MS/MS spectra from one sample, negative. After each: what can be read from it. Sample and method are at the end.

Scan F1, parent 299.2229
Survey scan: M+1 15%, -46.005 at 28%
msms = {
    57.0343: (6, "C3H5O-"),
    59.0135: (12, "C2H3O2-"),
    61.9880: 9,
    62.9635: 3,
    68.9956: 4,
    79.9572: 6,
    81.0344: 3,
    112.9856: 5,
    118.0367: 3,
    132.0381: 3,
    237.2221: (100, "C16H29O- (loss of CH2O3)"),
    248.1628: 3,
    281.2120: 56,
    299.2228: (91, "precursor")
}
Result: Ion formula C17H31O4-; adduct and structure open. Class: Fatty Acyls. It comes off at 87 s. Collision energy 35.

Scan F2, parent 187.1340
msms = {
    59.0134: (4, "C2H3O2- (loss of C8H16O)"),
    79.9569: 27,
    80.9648: 5,
    107.0497: (100, "C7H7O- (loss of C3H12O2)"),
    141.1279: (9, "C9H17O- (loss of CH2O2)"),
    187.1333: (3, "precursor")
}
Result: Ion formula C10H19O3-; adduct and structure open. It comes off at 88 s. Collision energy 35.

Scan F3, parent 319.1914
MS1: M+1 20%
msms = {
    59.0134: (99, "C2H3O2-"),
    61.9880: 21,
    79.9569: 37,
    81.0343: (13, "C5H5O-"),
    83.0498: (30, "C5H7O-"),
    96.9596: 39,
    97.0654: (23, "C6H9O-"),
    106.0419: (14, "C7H6O-•"),
    109.0653: (18, "C7H9O-"),
    112.9852: 13,
    257.1904: (39, "C18H25O- (loss of CH2O3)"),
    275.2005: (100, "C18H27O2- (loss of CO2)"),
    301.1800: (17, "C19H25O3- (loss of H2O)"),
    319.1902: (100, "precursor")
}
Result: Ion formula C19H27O4-; adduct and structure open. It comes off at 92 s. Collision energy 35.

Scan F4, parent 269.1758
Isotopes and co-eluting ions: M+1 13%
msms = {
    59.0135: (12, "C2H3O2-"),
    61.9880: 18,
    62.9638: 12,
    72.9927: (35, "C2HO3- (loss of C13H24O)"),
    73.0291: (21, "C3H5O2- (loss of C12H20O2)"),
    91.0548: (12, "C7H7- (loss of C8H18O4)"),
    97.0654: (24, "C6H9O- (loss of C9H16O3)"),
    111.0810: (52, "C7H11O- (loss of C8H14O3)"),
    116.9280: 22,
    125.0968: (12, "C8H13O- (loss of C7H12O3)"),
    135.0446: (61, "C8H7O2- (loss of C7H18O2)"),
    207.1745: (31, "C14H23O- (loss of CH2O3)"),
    251.1644: (70, "C15H23O3- (loss of H2O)"),
    269.1748: (100, "precursor")
}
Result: Ion formula C15H25O4-; adduct and structure open. It comes off at 93 s. Collision energy 35.

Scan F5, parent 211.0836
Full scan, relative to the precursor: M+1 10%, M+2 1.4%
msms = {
    41.9981: (50, "CNO- (loss of C7H11N3O2)"),
    59.0134: (37, "C2H3O2- (loss of C6H8N4O)"),
    59.0153: 5,
    79.9570: 21,
    82.0169: 4,
    97.0403: (39, "C4H5N2O- (loss of C4H6N2O2)"),
    111.0433: (25, "C4H5N3O-•"),
    129.0303: (4, "C4H5N2O3- (loss of C4H6N2)"),
    129.0551: (100, "C6H9O3- (loss of C2H2N4)"),
    136.0512: 4,
    154.0618: (4, "C6H8N3O2- (loss of C2H3NO)"),
    168.0645: (19, "C6H8N4O2-•"),
    183.0882: (11, "C7H11N4O2- (loss of CO)"),
    211.0828: (38, "precursor")
}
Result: Ion C8H11N4O3-, likely [M-H]- of C8H12N4O3; structure open. It comes off at 94 s. Collision energy 35.
Candidates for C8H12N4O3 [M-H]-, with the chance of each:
  CN(C=O)c1c(N)n(C)c(=O)n(C)c1=O 23%
  not listed 77%

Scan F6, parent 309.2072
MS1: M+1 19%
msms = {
    57.0342: (16, "C3H5O-"),
    59.0135: (8, "C2H3O2-"),
    83.0498: (7, "C5H7O-"),
    85.0654: (10, "C5H9O-"),
    96.9596: 9,
    97.0654: (7, "C6H9O-"),
    111.0810: (6, "C7H11O- (loss of C11H18O3)"),
    129.0551: (12, "C6H9O3- (loss of C12H20O)"),
    152.0837: (8, "C9H12O2-•"),
    157.0863: (7, "C8H13O3- (loss of C10H16O)"),
    247.2059: (77, "C17H27O- (loss of CH2O3)"),
    265.2163: (25, "C17H29O2- (loss of CO2)"),
    291.1956: (38, "C18H27O3- (loss of H2O)"),
    309.2063: (100, "precursor")
}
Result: Ion C18H29O4-, likely [M-H]- of C18H30O4; structure open. It comes off at 95 s. Collision energy 35.

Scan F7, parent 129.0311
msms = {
    41.9981: (100, "CNO- (loss of C3H5NO2)"),
    44.9978: 3,
    69.0342: 2,
    72.0087: (16, "C2H2NO2- (loss of C2H3NO)"),
    85.0654: 6,
    101.0603: 4,
    111.0195: 4,
    129.0300: (6, "precursor")
}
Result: Ion C4H5N2O3-, likely [M-H]- of C4H6N2O3; structure open. It comes off at 96 s. Collision energy 35.
Candidates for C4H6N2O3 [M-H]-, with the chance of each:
  5-Hydroxy-1-methylhydantoin, CN1C(=O)NC(=O)C1O 11%
  not listed 89%

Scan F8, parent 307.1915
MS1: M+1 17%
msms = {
    57.0342: (7, "C3H5O-"),
    59.0134: (25, "C2H3O2-"),
    71.0135: (7, "C3H3O2-"),
    79.9571: 5,
    83.0499: (10, "C5H7O-"),
    96.9597: 10,
    97.0655: (7, "C6H9O-"),
    125.0967: (7, "C8H13O- (loss of C10H14O3)"),
    129.0553: (8, "C6H9O3- (loss of C12H18O)"),
    245.1904: (38, "C17H25O- (loss of CH2O3)"),
    263.2010: (26, "C17H27O2- (loss of CO2)"),
    271.1704: 5,
    289.1804: (38, "C18H25O3- (loss of H2O)"),
    307.1911: (100, "precursor")
}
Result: Ion C18H27O4-, likely [M-H]- of C18H28O4; structure open. It comes off at 98 s. Collision energy 35.

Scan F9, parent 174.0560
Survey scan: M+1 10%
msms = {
    116.0500: 2,
    128.0500: (26, "C9H6N- (loss of CH2O2)"),
    130.0656: (100, "C9H8N- (loss of CO2)")
}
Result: Ion formula C10H8NO2-; adduct and structure open. Class: Indoles and derivatives. It comes off at 99 s. Collision energy 35.

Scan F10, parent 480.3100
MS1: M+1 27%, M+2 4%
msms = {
    78.9586: (6, "O3P-"),
    168.0425: 3,
    224.0686: (8, "C7H15NO5P-"),
    255.2320: (100, "C16H31O2-"),
    256.2353: 3,
    283.2632: 3,
    480.3083: (6, "precursor")
}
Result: Ion formula C23H47NO7P-; adduct and structure open. It comes off at 100 s. Collision energy 35.

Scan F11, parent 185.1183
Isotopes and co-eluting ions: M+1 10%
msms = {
    41.0029: (8, "C2HO- (loss of C8H16O2)"),
    41.9981: 83,
    43.0185: (17, "C2H3O- (loss of C8H14O2)"),
    44.9978: (9, "CHO2- (loss of C9H16O)"),
    57.0343: (6, "C3H5O- (loss of C7H12O2)"),
    59.0134: (39, "C2H3O2- (loss of C8H14O)"),
    72.9927: (100, "C2HO3- (loss of C8H16)"),
    74.0006: 16,
    83.0134: (7, "C4H3O2- (loss of C6H14O)"),
    101.0715: 71,
    139.1122: (56, "C9H15O- (loss of CH2O2)"),
    167.0818: 13,
    167.1071: (53, "C10H15O2- (loss of H2O)"),
    185.1177: (33, "precursor")
}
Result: Ion formula C10H17O3-; adduct and structure open. It comes off at 100 s. Collision energy 35.

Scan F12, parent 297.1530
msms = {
    59.0134: (7, "C2H3O2-"),
    79.9570: 5,
    119.0499: 3,
    129.0551: (13, "C6H9O3- (loss of C10H16S)"),
    183.0114: (100, "C8H7O3S- (loss of C8H18)"),
    184.0192: (20, "C8H8O3S-•"),
    196.9904: 3,
    197.0271: (4, "C9H9O3S- (loss of C7H16)"),
    198.0350: 3,
    235.2059: 31,
    239.0009: 5,
    253.2162: 5,
    279.1956: 13,
    297.1520: (70, "precursor")
}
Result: Ion C16H25O3S-, likely [M-H]- of C16H26O3S; structure open. It comes off at 108 s. Collision energy 35.
Candidates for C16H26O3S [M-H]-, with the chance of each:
  4-decan-3-ylbenzenesulfonic acid, CCCCCCCC(CC)c1ccc(S(=O)(=O)O)cc1 11%
  4-decan-2-ylbenzenesulfonic acid, CCCCCCCCC(C)c1ccc(S(=O)(=O)O)cc1 7%
  4-decylbenzenesulfonic acid, CCCCCCCCCCc1ccc(S(=O)(=O)O)cc1 5%
  4-decan-5-ylbenzenesulfonic acid, CCCCCC(CCCC)c1ccc(S(=O)(=O)O)cc1 4%
  C10-LAS, CCCCCCC(CCC)c1ccc(S(=O)(=O)O)cc1 4%
  not listed 69%

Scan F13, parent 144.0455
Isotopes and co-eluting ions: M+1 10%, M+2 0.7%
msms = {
    41.0029: (2, "C2HO- (loss of C7H5N)"),
    41.9981: 1,
    61.9880: 2,
    65.9981: (2, "C3NO- (loss of C6H6)"),
    115.0422: (2, "C8H5N-•"),
    116.0500: (6, "C8H6N- (loss of CO)"),
    117.0340: (1, "C8H5O- (loss of HCN)"),
    126.0343: 5,
    142.0293: 1,
    144.0448: (100, "precursor")
}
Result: C9H7NO, seen as [M-H]-. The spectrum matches Indole-3-carboxaldehyde, O=Cc1c[nH]c2ccccc12 (MSI level 2). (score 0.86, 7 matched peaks). It comes off at 110 s. Collision energy 35.

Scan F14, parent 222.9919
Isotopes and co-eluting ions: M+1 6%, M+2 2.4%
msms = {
    57.0342: (11, "C3H5O- (loss of C3H2O6S)"),
    59.0134: (30, "C2H3O2- (loss of C4H4O5S)"),
    69.0342: (15, "C4H5O- (loss of C2H2O6S)"),
    71.0134: (22, "C3H3O2- (loss of C3H4O5S)"),
    73.0291: (12, "C3H5O2- (loss of C3H2O5S)"),
    74.9903: (17, "C2H3OS- (loss of C4H4O6)"),
    79.9569: 100,
    80.9648: (86, "HO3S- (loss of C6H6O4)"),
    85.0290: (13, "C4H5O2- (loss of C2H2O5S)"),
    87.0447: (18, "C4H7O2- (loss of C2O5S)"),
    96.9596: (18, "HO4S- (loss of C6H6O3)"),
    115.0396: (10, "C5H7O3- (loss of CO4S)"),
    149.0090: (9, "C4H5O6- (loss of C2H2OS)"),
    179.1434: 10
}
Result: Ion C6H7O7S-, likely [M-H]- of C6H8O7S; structure open. It comes off at 119 s. Collision energy 35.

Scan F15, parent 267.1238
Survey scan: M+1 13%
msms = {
    59.0135: (10, "C2H3O2-"),
    61.9879: 5,
    96.9596: 4,
    97.0654: (5, "C6H9O- (loss of C8H10O4)"),
    107.0497: (12, "C7H7O- (loss of C7H12O4)"),
    115.0395: (22, "C5H7O3- (loss of C9H12O2)"),
    129.0551: (95, "C6H9O3- (loss of C8H10O2)"),
    151.1125: 3,
    163.1124: (6, "C11H15O- (loss of C3H4O4)"),
    177.1278: (6, "C12H17O- (loss of C2H2O4)"),
    179.1434: (86, "C12H19O- (loss of C2O4)"),
    205.1593: 3,
    223.1332: (100, "C13H19O3- (loss of CO2)"),
    267.1228: (9, "precursor")
}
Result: Ion C14H19O5-, likely [M-H]- of C14H20O5; structure open. It comes off at 119 s. Collision energy 35.
Candidates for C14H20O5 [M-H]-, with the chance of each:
  CCCCCc1oc(CCC(=O)O)c(C(=O)O)c1C 43%
  2-(2-carboxyethyl)-4,5-dipropylfuran-3-carboxylic acid, CCCc1oc(CCC(=O)O)c(C(=O)O)c1CCC 4%
  not listed 53%

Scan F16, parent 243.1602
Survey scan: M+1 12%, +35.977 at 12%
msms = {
    57.0343: (10, "C3H5O- (loss of C10H18O3)"),
    59.0135: (49, "C2H3O2- (loss of C11H20O2)"),
    68.9954: 40,
    71.0135: (8, "C3H3O2- (loss of C10H20O2)"),
    73.0291: (6, "C3H5O2- (loss of C10H18O2)"),
    73.9714: 6,
    83.0498: (7, "C5H7O- (loss of C8H16O3)"),
    85.0654: (13, "C5H9O- (loss of C8H14O3)"),
    112.9850: 41,
    116.9280: 8,
    181.1235: (6, "C11H17O2- (loss of C2H6O2)"),
    181.1591: (100, "C12H21O- (loss of CH2O3)"),
    225.1488: (68, "C13H21O3- (loss of H2O)"),
    243.1594: (79, "precursor")
}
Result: Ion C13H23O4-, likely [M-H]- of C13H24O4; structure open. It comes off at 120 s. Collision energy 35.
Candidates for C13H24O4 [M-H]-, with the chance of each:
  Brassylic acid, O=C(O)CCCCCCCCCCCC(=O)O 43%
  not listed 57%

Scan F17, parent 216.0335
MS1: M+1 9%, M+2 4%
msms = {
    72.0088: (6, "C2H2NO2- (loss of C6H8O2S)"),
    79.9571: 88,
    80.9649: (100, "HO3S- (loss of C8H9NO)"),
    137.0480: 3,
    201.0101: (42, "C7H7NO4S-•"),
    216.0334: (15, "precursor")
}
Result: Ion C8H10NO4S-, likely [M-H]- of C8H11NO4S; structure open. It comes off at 126 s. Collision energy 35.

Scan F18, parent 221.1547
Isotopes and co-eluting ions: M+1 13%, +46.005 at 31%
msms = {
    58.0768: 3,
    59.0134: (34, "C2H3O2- (loss of C12H18)"),
    62.9982: 3,
    73.0292: (6, "C3H5O2- (loss of C11H16)"),
    78.9183: 3,
    123.9015: 3,
    164.0838: (5, "C10H12O2-•"),
    221.1537: (100, "precursor")
}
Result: Ion C14H21O2-, likely [M-H]- of C14H22O2; structure open. Class: Benzene and substituted derivatives. It comes off at 128 s. Collision energy 35.
Candidates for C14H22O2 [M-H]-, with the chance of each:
  2,5-Di-tert-butylhydroquinone, CC(C)(C)c1cc(O)c(C(C)(C)C)cc1O 33%
  2,6-Di-tert-butylhydroquinone, CC(C)(C)c1cc(O)cc(C(C)(C)C)c1O 14%
  not listed 53%

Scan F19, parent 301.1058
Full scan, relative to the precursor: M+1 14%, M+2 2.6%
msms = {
    59.0134: (6, "C2H3O2-"),
    79.9569: 7,
    96.9596: 12,
    106.0419: (100, "C7H6O-•"),
    107.0497: (29, "C7H7O- (loss of C8H11NaO4)"),
    120.0575: 6,
    121.0653: (34, "C8H9O- (loss of C7H9NaO4)"),
    133.0653: (11, "C9H9O- (loss of C6H9NaO4)"),
    161.0966: (6, "C11H13O- (loss of C4H5NaO4)"),
    173.0213: (21, "C8H6NaO3- (loss of C7H12O2)"),
    189.1278: (99, "C13H17O- (loss of C2HNaO4)"),
    257.1152: (10, "C14H18NaO3- (loss of CO2)"),
    275.1253: 51,
    301.1049: (51, "precursor")
}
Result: Ion C15H18NaO5-, likely [M+Na-2H]- of C15H20O5; structure open. Class: Benzene and substituted derivatives. Another ion of the same compound would help confirm this. It comes off at 137 s. Collision energy 35.

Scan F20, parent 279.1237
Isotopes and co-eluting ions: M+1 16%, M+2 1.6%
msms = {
    107.0498: (100, "C7H7O- (loss of C8H12O4)"),
    151.0395: (100, "C8H7O3- (loss of C7H12O2)")
}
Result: Ion C15H19O5-, likely [M-H]- of C15H20O5; structure open. Class: Benzene and substituted derivatives. It comes off at 139 s. Collision energy 35.
Candidates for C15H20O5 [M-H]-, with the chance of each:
  3-(4-carboxy-4-methylpentoxy)-4-methylbenzoic acid, Cc1ccc(C(=O)O)cc1OCCCC(C)(C)C(=O)O 28%
  not listed 72%

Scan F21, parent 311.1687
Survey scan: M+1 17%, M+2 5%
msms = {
    79.9570: 4,
    80.9164: 5,
    119.0497: 3,
    170.0037: 3,
    183.0114: (100, "C8H7O3S- (loss of C9H20)"),
    184.0193: (20, "C8H8O3S-•"),
    197.0271: (4, "C9H9O3S- (loss of C8H18)"),
    198.0349: 3,
    311.1678: (75, "precursor")
}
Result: Ion C17H27O3S-, likely [M-H]- of C17H28O3S; structure open. It comes off at 140 s. Collision energy 35.
Candidates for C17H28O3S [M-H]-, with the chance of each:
  4-undecan-3-ylbenzenesulfonic acid, CCCCCCCCC(CC)c1ccc(S(=O)(=O)O)cc1 13%
  4-undecan-6-ylbenzenesulfonic acid, CCCCCC(CCCCC)c1ccc(S(=O)(=O)O)cc1 11%
  C11-LAS, CCCCCCC(CCCC)c1ccc(S(=O)(=O)O)cc1 7%
  4-undecan-2-ylbenzenesulfonic acid, CCCCCCCCCC(C)c1ccc(S(=O)(=O)O)cc1 7%
  not listed 62%

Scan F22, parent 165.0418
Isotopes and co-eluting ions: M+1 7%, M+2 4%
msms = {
    41.9981: (6, "CNO- cyanate"),
    65.9981: (30, "C3NO- (loss of C3H5N3O)"),
    72.9927: 6,
    80.0250: (3, "C3H2N3- (loss of C3H3NO2)"),
    82.0407: (3, "C3H4N3- (loss of C3HNO2)"),
    106.0280: 3,
    108.0198: (100, "C4H2N3O- (loss of C2H3NO)"),
    119.0497: 4,
    121.0290: 8,
    122.0355: 2,
    126.0303: (50, "C4H4N3O2- (loss of C2HN)"),
    147.0446: 5,
    165.0411: (72, "precursor")
}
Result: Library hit: 1-Methylxanthine; C6H6N4O2; [M-H]-; Cn1c(=O)[nH]c2nc[nH]c2c1=O. Class: Imidazopyrimidines. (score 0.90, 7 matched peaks). It comes off at 143 s. Collision energy 35.

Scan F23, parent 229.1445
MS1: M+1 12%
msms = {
    57.0341: (9, "C3H5O- (loss of C9H16O3)"),
    58.0056: 8,
    59.0134: (93, "C2H3O2- (loss of C10H18O2)"),
    71.0499: (4, "C4H7O- (loss of C8H14O3)"),
    78.9184: 16,
    80.9164: 31,
    83.0499: 4,
    99.0812: (5, "C6H11O- (loss of C6H10O3)"),
    100.9333: 5,
    101.0241: (5, "C4H5O3- (loss of C8H16O)"),
    129.0914: (10, "C7H13O2- (loss of C5H8O2)"),
    167.1434: (100, "C11H19O- (loss of CH2O3)"),
    211.1331: (58, "C12H19O3- (loss of H2O)"),
    229.1435: (85, "precursor")
}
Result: Ion C12H21O4-, likely [M-H]- of C12H22O4; structure open. It comes off at 144 s. Collision energy 35.

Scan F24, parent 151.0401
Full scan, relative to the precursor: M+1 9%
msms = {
    59.0134: (100, "C2H3O2- (loss of C6H4O)"),
    106.0419: 2,
    107.0497: (47, "C7H7O- (loss of CO2)"),
    151.0395: (3, "precursor")
}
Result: Ion formula C8H7O3-; adduct and structure open. Possibly formed in the source. It comes off at 148 s. Collision energy 35.

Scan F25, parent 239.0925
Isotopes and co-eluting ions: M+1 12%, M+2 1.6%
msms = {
    59.0135: (9, "C2H3O2- (loss of C10H12O3)"),
    69.0342: (5, "C4H5O- (loss of C8H10O4)"),
    78.9185: 39,
    80.9164: 4,
    99.9253: 5,
    107.0498: (8, "C7H7O- (loss of C5H8O4)"),
    115.9440: 30,
    123.0809: 4,
    135.0810: (7, "C9H11O- (loss of C3H4O4)"),
    149.0966: (6, "C10H13O- (loss of C2H2O4)"),
    151.1122: (100, "C10H15O- (loss of C2O4)"),
    158.9496: 4,
    195.1020: (91, "C11H15O3- (loss of CO2)"),
    239.0914: (5, "precursor")
}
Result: Ion C12H15O5-, likely [M-H]- of C12H16O5; structure open. It comes off at 148 s. Collision energy 35.
Candidates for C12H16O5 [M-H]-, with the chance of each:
  CMPF, CCCc1oc(CCC(=O)O)c(C(=O)O)c1C 30%
  2-carboxyethyl-5-furanpentanoic acid, O=C(O)CCCCc1ccc(CCC(=O)O)o1 4%
  5-(2-carboxyethyl)-3-methyl-4-propylfuran-2-carboxylic acid, CCCc1c(CCC(=O)O)oc(C(=O)O)c1C 4%
  not listed 62%

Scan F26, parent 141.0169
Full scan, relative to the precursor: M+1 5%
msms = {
    59.0134: (100, "C2H3O2- (loss of C2H3NaO2)"),
    80.9164: 64,
    96.9596: 4
}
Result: Ion formula C4H6NaO4-; adduct and structure open. Another ion of the same compound would help confirm this. It comes off at 148 s. Collision energy 35.

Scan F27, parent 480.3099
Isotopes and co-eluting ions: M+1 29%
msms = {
    78.9587: (6, "O3P-"),
    168.0425: 3,
    224.0686: (8, "C7H15NO5P-"),
    255.2320: (100, "C16H31O2-"),
    256.2354: 3,
    283.2632: 3,
    480.3084: (7, "precursor")
}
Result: Ion formula C23H47NO7P-; adduct and structure open. Class: Glycerophospholipids. It comes off at 150 s. Collision energy 35.

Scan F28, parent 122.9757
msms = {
    59.0135: 2,
    64.9699: 3,
    79.9569: 100,
    94.9804: (19, "CH3O3S- (loss of CO)"),
    122.9752: (12, "precursor")
}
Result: Ion C2H3O4S-, likely [M-H]- of C2H4O4S; structure open. Class: Organic sulfonic acids and derivatives. It comes off at 166 s. Collision energy 35.
Candidates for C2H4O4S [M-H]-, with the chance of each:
  Sulfoacetaldehyde, O=CCS(=O)(=O)O 48%
  oxirane-2-sulfonic acid, O=S(=O)(O)C1CO1 4%
  not listed 48%

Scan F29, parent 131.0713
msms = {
    41.0029: (16, "C2HO- (loss of C4H10O2)"),
    41.9981: 3,
    43.0185: 3,
    44.9978: (13, "CHO2- (loss of C5H10O)"),
    55.0185: (12, "C3H3O- (loss of C3H8O2)"),
    57.0342: (20, "C3H5O- (loss of C3H6O2)"),
    59.0134: (100, "C2H3O2- (loss of C4H8O)"),
    69.0342: (15, "C4H5O- (loss of C2H6O2)"),
    71.0498: (4, "C4H7O- (loss of C2H4O2)"),
    83.0499: 2,
    85.0291: (20, "C4H5O2- (loss of C2H6O)"),
    85.0654: (62, "C5H9O- (loss of CH2O2)"),
    87.0447: (71, "C4H7O2- (loss of C2H4O)"),
    131.0708: (23, "precursor")
}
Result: Ion formula C6H11O3-; adduct and structure open. It comes off at 167 s. Collision energy 35.

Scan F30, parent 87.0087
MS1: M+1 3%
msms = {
    41.0029: (100, "C2HO- (loss of CH2O2)"),
    44.9978: 4,
    59.0134: (6, "C2H3O2- (loss of CO)"),
    87.0083: (33, "precursor")
}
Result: Ion formula C3H3O3-; adduct and structure open. It comes off at 169 s. Collision energy 35.

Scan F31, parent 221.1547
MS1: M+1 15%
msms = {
    59.0134: (100, "C2H3O2- (loss of C12H18)"),
    73.0293: 2,
    79.9570: 2,
    123.9014: 2,
    221.1538: (57, "precursor")
}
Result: Ion formula C14H21O2-; adduct and structure open. It comes off at 170 s. Collision energy 35.

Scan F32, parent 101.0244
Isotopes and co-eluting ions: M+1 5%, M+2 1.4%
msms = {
    40.9974: 3,
    41.0029: (11, "C2HO- (loss of C2H4O2)"),
    41.9981: 8,
    43.0185: (7, "C2H3O- (loss of C2H2O2)"),
    52.9350: 3,
    55.0185: (15, "C3H3O- (loss of CH2O2)"),
    57.0342: (23, "C3H5O- (loss of CO2)"),
    59.0135: (100, "C2H3O2- (loss of C2H2O)"),
    60.0168: 81,
    73.0293: (4, "C3H5O2- (loss of CO)"),
    73.0477: 2,
    75.9223: 2,
    84.9509: 3,
    101.0240: (13, "precursor")
}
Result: Ion formula C4H5O3-; adduct and structure open. It comes off at 175 s. Collision energy 35.

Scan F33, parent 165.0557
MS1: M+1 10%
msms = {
    44.9978: (13, "CHO2- (loss of C8H8O)"),
    72.9927: (100, "C2HO3- (loss of C7H8)"),
    74.0005: 5,
    74.9904: 5,
    91.0548: (10, "C7H7- (*Cc1ccccc1)"),
    92.0263: 6,
    93.0535: 6,
    101.0392: (19, "C8H5- (loss of CH2O2 + H2O)"),
    117.0341: (6, "C8H5O- (loss of CH4O2)"),
    119.0497: (66, "C8H7O- (loss of CH2O2)"),
    121.0290: 14,
    147.0446: (80, "C9H7O2- (loss of H2O)"),
    149.0089: 5,
    165.0551: (20, "precursor")
}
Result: [M-H]- of 3-phenyllactic acid (C9H10O3); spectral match. O=C(O)C(O)Cc1ccccc1. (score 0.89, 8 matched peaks). It comes off at 186 s. Collision energy 35.

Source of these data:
Organism or sample type: Homo sapiens
Instrument: Thermo Orbitrap Fusion Lumos Tribrid
Time: day 28 after CAR T infusion
Material: bone marrow serum
Method: HILIC negative
Clinical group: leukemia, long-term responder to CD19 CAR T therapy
Treatment: CD19 CAR T cell therapy
This injection: sample source: Bone marrow serum
Data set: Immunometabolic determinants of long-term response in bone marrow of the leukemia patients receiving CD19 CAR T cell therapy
